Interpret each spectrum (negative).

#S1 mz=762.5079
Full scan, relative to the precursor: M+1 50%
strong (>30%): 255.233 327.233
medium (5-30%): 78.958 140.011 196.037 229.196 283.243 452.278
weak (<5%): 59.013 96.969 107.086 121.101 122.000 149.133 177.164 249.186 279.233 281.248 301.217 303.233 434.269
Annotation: Assigned ions: 452.278 C28H38NO4-, 196.037 C5H11NO5P-, 140.011 C2H7NO4P-, 78.958 O3P-, 59.013 C2H3O2-. Level 3: PE 16:0_22:6 | C43H74NO8P | [M-H]-. It comes off at 0.7 min. Energy setting: 30.

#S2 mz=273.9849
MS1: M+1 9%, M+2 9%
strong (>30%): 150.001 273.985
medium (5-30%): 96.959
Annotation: C9H8NO5S2-; most likely C9H9NO5S2 as [M-H]-. No structure assigned. It comes off at 0.7 min. Energy setting: 30.
Candidates for C9H9NO5S2 [M-H]-, with the chance of each: 0.08 O=c1c2ccccc2sn1CCOS(=O)(=O)O (in silico); 0.04 O=c1sc2ccccc2n1CCOS(=O)(=O)O (in silico); 0.88 something else

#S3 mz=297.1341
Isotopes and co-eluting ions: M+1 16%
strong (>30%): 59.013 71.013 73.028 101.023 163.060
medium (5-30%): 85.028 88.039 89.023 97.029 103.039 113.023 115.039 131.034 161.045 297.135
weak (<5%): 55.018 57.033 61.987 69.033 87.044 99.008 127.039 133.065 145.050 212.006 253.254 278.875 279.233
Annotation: C15H21O6-; most likely C15H22O6 as [M-H]-. No structure assigned. It comes off at 0.7 min. Energy setting: 30.

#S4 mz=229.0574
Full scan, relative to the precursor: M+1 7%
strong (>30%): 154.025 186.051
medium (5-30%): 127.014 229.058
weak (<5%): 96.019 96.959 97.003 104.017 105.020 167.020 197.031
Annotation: C7H9N4O5-; most likely C7H10N4O5 as [M-H]-. No structure assigned. It comes off at 0.7 min. Energy setting: 30.
Candidates for C7H10N4O5 [M-H]-, with the chance of each: 0.36 4,5-dimethoxy-7,9-dihydro-3H-purine-2,6,8-trione, COC12NC(=O)NC(=O)C1(OC)NC(=O)N2; 0.04 (5-methoxy-1-methyl-2,4,6-trioxo-1,3-diazinan-5-yl)urea, COC1(NC(N)=O)C(=O)NC(=O)N(C)C1=O; 0.03 1-(5-methoxy-2,4,6-trioxo-1,3-diazinan-5-yl)-3-methylurea, CNC(=O)NC1(OC)C(=O)NC(=O)NC1=O; 0.57 something else

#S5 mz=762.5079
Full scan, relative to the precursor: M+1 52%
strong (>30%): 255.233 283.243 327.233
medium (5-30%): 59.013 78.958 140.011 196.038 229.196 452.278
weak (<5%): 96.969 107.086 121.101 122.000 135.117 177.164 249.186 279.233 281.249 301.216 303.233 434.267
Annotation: Fragments: 196.038 C5H11NO5P-, 140.011 C2H7NO4P-. PE 16:0_22:6, C43H74NO8P, [M-H]-; phosphatidylethanolamine by its class-specific fragments. It comes off at 0.8 min. Energy setting: 30.

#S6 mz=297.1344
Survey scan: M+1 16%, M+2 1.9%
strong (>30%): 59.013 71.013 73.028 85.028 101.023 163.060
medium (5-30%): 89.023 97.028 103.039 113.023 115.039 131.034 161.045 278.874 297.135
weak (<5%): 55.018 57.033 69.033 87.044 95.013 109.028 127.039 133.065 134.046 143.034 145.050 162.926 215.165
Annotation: Assigned ions: 163.060 C6H11O5-, 101.023 C4H5O3-, 73.028 C3H5O2-. C15H21O6-; most likely C15H22O6 as [M-H]-. No structure assigned. It comes off at 0.8 min. Energy setting: 30.

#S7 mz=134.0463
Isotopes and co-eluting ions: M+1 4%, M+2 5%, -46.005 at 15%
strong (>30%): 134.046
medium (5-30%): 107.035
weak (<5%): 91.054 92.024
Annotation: Composition C5H4N5-; not identified further. May be an in-source fragment. It comes off at 0.8 min. Energy setting: 30.

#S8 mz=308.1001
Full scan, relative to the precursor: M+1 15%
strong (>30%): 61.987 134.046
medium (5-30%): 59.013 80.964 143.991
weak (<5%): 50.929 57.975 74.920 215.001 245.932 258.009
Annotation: Composition C12H14N5O5-; not identified further. Class: Purine nucleosides. It comes off at 0.9 min. Energy setting: 30.

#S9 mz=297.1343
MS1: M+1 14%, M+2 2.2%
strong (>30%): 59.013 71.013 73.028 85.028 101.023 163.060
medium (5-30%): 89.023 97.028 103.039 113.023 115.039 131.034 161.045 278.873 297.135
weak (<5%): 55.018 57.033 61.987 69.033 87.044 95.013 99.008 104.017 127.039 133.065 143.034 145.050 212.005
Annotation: Peaks explained: 163.060 C6H11O5-, 101.023 C4H5O3-. C15H21O6-; most likely C15H22O6 as [M-H]-. No structure assigned. It comes off at 0.9 min. Energy setting: 30.

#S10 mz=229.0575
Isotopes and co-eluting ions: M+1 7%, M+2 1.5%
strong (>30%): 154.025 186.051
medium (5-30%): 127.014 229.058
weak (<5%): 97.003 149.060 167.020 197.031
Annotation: Assigned ions: 186.051 C6H8N3O4-, 154.025 C5H4N3O3-, 127.014 C4H3N2O3-. C7H9N4O5-; most likely C7H10N4O5 as [M-H]-. No structure assigned. It comes off at 0.9 min. Energy setting: 30.
Candidates for C7H10N4O5 [M-H]-, with the chance of each: 0.36 4,5-dimethoxy-7,9-dihydro-3H-purine-2,6,8-trione, COC12NC(=O)NC(=O)C1(OC)NC(=O)N2; 0.04 (5-methoxy-1-methyl-2,4,6-trioxo-1,3-diazinan-5-yl)urea, COC1(NC(N)=O)C(=O)NC(=O)N(C)C1=O; 0.03 1-(5-methoxy-2,4,6-trioxo-1,3-diazinan-5-yl)-3-methylurea, CNC(=O)NC1(OC)C(=O)NC(=O)NC1=O; 0.57 something else

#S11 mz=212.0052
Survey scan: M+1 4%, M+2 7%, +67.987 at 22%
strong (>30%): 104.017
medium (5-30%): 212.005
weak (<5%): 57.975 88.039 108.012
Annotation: Composition C5H10NO4S2-; not identified further. It comes off at 0.9 min. Energy setting: 30.

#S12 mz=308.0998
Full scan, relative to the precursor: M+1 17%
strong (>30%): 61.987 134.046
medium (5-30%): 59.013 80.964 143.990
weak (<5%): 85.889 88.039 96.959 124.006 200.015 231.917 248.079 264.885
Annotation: Composition C12H14N5O5-; not identified further. Class: Purine nucleosides. It comes off at 0.9 min. Energy setting: 30.

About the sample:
Sample origin: Mus musculus
Instrument: Thermo Q Exactive HF-X Orbitrap
Preparation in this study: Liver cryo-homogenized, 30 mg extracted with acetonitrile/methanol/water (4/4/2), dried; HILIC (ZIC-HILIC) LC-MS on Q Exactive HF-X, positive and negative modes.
Method: HILIC negative mode
Treatment: fed (control)
Material: Liver
Genotype: wild type
Extract: acetonitrile/methanol/water 4/4/2
Data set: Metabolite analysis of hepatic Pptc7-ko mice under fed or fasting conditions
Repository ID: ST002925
